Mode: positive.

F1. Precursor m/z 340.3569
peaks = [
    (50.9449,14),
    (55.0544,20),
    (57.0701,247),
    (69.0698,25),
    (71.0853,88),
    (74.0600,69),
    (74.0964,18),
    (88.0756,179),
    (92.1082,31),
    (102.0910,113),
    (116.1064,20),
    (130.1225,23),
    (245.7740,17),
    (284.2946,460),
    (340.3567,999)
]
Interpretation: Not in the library, but it fragments like amylamine-C18:0 (CCCCCCCCCCCCCCCCCC(=O)NCCCCC) offset by -14.0157 = -CH2. That gives C22H45NO ([M+H]+). Probably one CH2 fewer (demethylated form or lower homolog); the site is not known. The link is tentative. Collision energy 27.5.
Peaks:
  55.0544 = C4H7+
  57.0701 = C4H9+
  69.0698 = C5H9+
  71.0853 = C5H11+
  74.0600 = C3H8NO+
  74.0964 = C4H12N+
  88.0756 = C4H10NO+
  102.0910 = C5H12NO+
  116.1064 = C6H14NO+
  130.1225 = C7H16NO+
  284.2946 = C18H38NO+
  340.3567 = precursor

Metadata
Species named by the depositors: Manihot esculenta
Acquired on: Q Exactive
Project: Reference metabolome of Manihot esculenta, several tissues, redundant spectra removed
